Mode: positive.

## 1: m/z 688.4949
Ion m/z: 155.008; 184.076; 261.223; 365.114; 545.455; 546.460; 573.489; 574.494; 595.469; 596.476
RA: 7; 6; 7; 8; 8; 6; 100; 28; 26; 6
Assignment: The ion is C37H71NO8P+. Likely class: Glycerophospholipids. (p = 1.00). tR 9.4 min.
Annotated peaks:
  184.076 C12H10NO+
  545.455 C35H61O4+
  595.469 C32H68O7P+

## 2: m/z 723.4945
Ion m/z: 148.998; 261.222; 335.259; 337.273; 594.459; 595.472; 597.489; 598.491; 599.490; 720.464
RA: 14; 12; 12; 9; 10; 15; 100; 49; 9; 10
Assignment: Ion C41H72O8P+, likely [M+H]+ of C41H71O8P; structure open. (p = 0.98). tR 9.4 min.
Annotated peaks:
  261.222 C18H29O+
  335.259 C21H35O3+
  597.489 C39H65O4+
Structure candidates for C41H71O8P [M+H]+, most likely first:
  CCC=CCC=CCC=CCCCCCCCC(=O)OC(COC(=O)CCCCCCCC=CCC=CCCCCC)COP(=O)(O)OCC: 0.30
  none of these: 0.70

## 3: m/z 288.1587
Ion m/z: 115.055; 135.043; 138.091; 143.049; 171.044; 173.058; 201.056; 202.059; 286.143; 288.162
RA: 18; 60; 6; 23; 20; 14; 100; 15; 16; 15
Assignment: The ion is C17H22NO3+. Likely class: Benzodioxoles. (p = 1.00). tR 9.6 min.
Annotated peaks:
  115.055 C9H7+
  138.091 C8H12NO+
  143.049 C10H7O+
  171.044 C11H7O2+
  201.056 C12H9O3+
  288.162 precursor

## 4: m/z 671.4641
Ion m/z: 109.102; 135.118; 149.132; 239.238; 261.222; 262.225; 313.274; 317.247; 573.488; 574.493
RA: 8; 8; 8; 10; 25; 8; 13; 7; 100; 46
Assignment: Ion C37H68O8P+, likely [M+H]+ of C37H67O8P; structure open. Likely class: Glycerophospholipids. (p = 0.96). tR 9.7 min.
Annotated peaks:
  109.102 C8H13+
  135.118 C10H15+
  149.132 C11H17+
  239.238 C16H31O+
  261.222 C18H29O+
  313.274 C19H37O3+
  573.488 C37H65O4+

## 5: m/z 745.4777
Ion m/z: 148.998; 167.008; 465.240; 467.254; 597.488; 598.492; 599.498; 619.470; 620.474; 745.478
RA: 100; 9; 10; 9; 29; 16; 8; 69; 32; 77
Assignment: Ion C41H71NaO8P+, likely [M+Na]+ of C41H71O8P; structure open. Likely class: Glycerophospholipids. (p = 0.95). tR 9.7 min.
Annotated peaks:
  148.998 C2H7NaO4P+
  167.008 C2H9NaO5P+
  465.240 C25H38O6P+
  467.254 C23H41NaO6P+
  598.492 C37H67NaO4+•
  745.478 precursor
Structure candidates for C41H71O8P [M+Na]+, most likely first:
  CCC=CCC=CCC=CCCCCCCCC(=O)OC(COC(=O)CCCCCCCC=CCC=CCCCCC)COP(=O)(O)OCC: 0.30
  none of these: 0.70

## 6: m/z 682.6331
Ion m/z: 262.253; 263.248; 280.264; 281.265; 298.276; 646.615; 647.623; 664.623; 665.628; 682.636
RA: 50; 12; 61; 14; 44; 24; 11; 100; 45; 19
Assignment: Ion C42H84NO5+, likely [M+H]+ of C42H83NO5; structure open. Likely class: Sphingolipids. (p = 0.98). tR 10.1 min.
Annotated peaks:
  262.253 C18H32N+
  280.264 C18H34NO+
  646.615 C42H80NO3+
  664.623 C42H82NO4+
  682.636 precursor

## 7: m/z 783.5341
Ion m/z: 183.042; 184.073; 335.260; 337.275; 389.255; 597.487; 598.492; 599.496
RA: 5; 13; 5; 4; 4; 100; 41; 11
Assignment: No confident match or formula. tR 10.1 min.

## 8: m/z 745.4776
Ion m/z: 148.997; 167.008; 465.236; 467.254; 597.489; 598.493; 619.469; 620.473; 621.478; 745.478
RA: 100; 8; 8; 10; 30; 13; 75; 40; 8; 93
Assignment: Ion C41H71NaO8P+, likely [M+Na]+ of C41H71O8P; structure open. Likely class: Glycerophospholipids. (p = 0.95). tR 10.2 min.
Annotated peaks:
  148.997 C2H7NaO4P+
  167.008 C2H9NaO5P+
  467.254 C23H41NaO6P+
  597.489 C39H65O4+
  745.478 precursor
Structure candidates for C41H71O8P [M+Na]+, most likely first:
  CCC=CCC=CCC=CCCCCCCCC(=O)OC(COC(=O)CCCCCCCC=CCC=CCCCCC)COP(=O)(O)OCC: 0.30
  none of these: 0.70

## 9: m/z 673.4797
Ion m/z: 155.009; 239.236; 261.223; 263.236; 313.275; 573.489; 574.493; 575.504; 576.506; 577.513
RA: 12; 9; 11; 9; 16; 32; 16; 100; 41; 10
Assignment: Ion C37H70O8P+, likely [M+H]+ of C37H69O8P; structure open. Likely class: Glycerophospholipids. (p = 0.96). tR 10.4 min.
Annotated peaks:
  261.223 C18H29O+
  313.275 C19H37O3+
  573.489 C37H65O4+
  575.504 C37H67O4+

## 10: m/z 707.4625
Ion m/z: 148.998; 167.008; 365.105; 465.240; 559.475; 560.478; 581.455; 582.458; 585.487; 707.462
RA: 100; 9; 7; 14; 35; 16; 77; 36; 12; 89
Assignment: Ion C38H69NaO8P+, likely [M+Na]+ of C38H69O8P; structure open. Likely class: Glycerophospholipids. (p = 0.98). tR 10.5 min.
Annotated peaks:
  148.998 C2H7NaO4P+
  167.008 C2H9NaO5P+
  585.487 C36H66NaO4+
  707.462 precursor
Structure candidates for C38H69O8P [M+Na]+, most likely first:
  CCC=CCC=CCC=CCCCCCCCC(=O)OC(COC(=O)CCCCCCCCCCCCCC)COP(=O)(O)OCC: 0.30
  CCC=CCC=CCC=CCCCCCCCC(=O)OCC(COP(=O)(O)OCC)OC(=O)CCCCCCCCCCCCCC (in silico): 0.03
  none of these: 0.67

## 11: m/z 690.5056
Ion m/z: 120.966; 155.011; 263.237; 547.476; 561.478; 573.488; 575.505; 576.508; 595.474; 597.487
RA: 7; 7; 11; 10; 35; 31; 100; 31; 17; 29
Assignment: The ion is C37H73NO8P+. Likely class: Glycerophospholipids. (p = 0.94). tR 10.5 min.
Annotated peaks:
  155.011 C3H8O5P+
  263.237 C18H31O+
  595.474 C35H66NO4P+•
  597.487 C32H70O7P+

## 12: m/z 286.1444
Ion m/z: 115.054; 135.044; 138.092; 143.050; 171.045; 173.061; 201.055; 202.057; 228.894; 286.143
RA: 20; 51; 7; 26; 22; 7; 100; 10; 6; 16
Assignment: The ion is C17H20NO3+. Likely class: Benzodioxoles. (p = 1.00). tR 10.8 min.
Annotated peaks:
  115.054 C9H7+
  135.044 C8H7O2+
  138.092 C8H12NO+
  143.050 C10H7O+
  171.045 C11H7O2+
  201.055 C12H9O3+
  286.143 precursor

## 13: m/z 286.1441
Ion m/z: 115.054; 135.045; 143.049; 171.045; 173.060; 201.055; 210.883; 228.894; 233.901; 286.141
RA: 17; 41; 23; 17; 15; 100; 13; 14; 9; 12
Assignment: The ion is C17H20NO3+. Likely class: Benzodioxoles. (p = 1.00). tR 11.3 min.
Annotated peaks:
  115.054 C9H7+
  135.045 C8H7O2+
  143.049 C10H7O+
  171.045 C11H7O2+
  173.060 C11H9O2+
  201.055 C12H9O3+
  286.141 precursor

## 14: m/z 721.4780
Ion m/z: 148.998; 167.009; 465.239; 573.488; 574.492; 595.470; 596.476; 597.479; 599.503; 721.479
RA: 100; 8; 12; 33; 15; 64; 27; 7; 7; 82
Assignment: Ion C39H71NaO8P+, likely [M+Na]+ of C39H71O8P; structure open. Likely class: Glycerophospholipids. (p = 0.99). tR 11.4 min.
Annotated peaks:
  148.998 C2H7NaO4P+
  167.009 C2H9NaO5P+
  465.239 C23H39NaO6P+
  573.488 C37H65O4+
  599.503 C37H68NaO4+
  721.479 precursor
Structure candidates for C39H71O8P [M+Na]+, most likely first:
  CCC=CCC=CCC=CCCCCCCCC(=O)OC(COC(=O)CCCCCCCCCCCCCCC)COP(=O)(O)OCC: 0.30
  CCC=CCC=CCC=CCCCCCCCC(=O)OCC(COP(=O)(O)OCC)OC(=O)CCCCCCCCCCCCCCC (in silico): 0.06
  CCCCC=CCCCCCCCC(=O)OCC(COP(=O)(O)OCC)OC(=O)CCCCCCCCCC=CCC=CCCCCC: 0.05
  none of these: 0.59

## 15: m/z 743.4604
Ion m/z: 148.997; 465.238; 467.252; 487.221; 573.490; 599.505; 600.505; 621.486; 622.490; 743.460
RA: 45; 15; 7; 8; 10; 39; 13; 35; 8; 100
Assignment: Unknown. tR 11.4 min.

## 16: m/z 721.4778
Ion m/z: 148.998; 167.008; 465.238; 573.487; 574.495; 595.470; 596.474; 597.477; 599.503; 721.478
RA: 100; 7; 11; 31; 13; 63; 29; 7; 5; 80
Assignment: Ion C39H71NaO8P+, likely [M+Na]+ of C39H71O8P; structure open. Likely class: Glycerophospholipids. (p = 0.99). tR 11.9 min.
Annotated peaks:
  148.998 C2H7NaO4P+
  167.008 C2H9NaO5P+
  465.238 C23H39NaO6P+
  599.503 C37H68NaO4+
  721.478 precursor
Structure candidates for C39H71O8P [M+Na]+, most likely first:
  CCC=CCC=CCC=CCCCCCCCC(=O)OC(COC(=O)CCCCCCCCCCCCCCC)COP(=O)(O)OCC: 0.30
  CCC=CCC=CCC=CCCCCCCCC(=O)OCC(COP(=O)(O)OCC)OC(=O)CCCCCCCCCCCCCCC (in silico): 0.06
  CCCCC=CCCCCCCCC(=O)OCC(COP(=O)(O)OCC)OC(=O)CCCCCCCCCC=CCC=CCCCCC: 0.05
  none of these: 0.59

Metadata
Source given for the study: food metagenome
Mass spectrometer: maXis
This injection: food category: food_source_plant; method: C18 reverse phase UHPLC, ESI positive, Bruker maXis impact HD; extract: ethanol-water (19:1); material: Apple_raw; setting: solid material, frozen
Dataset: GFOP - Food - Beverage - Data set 1
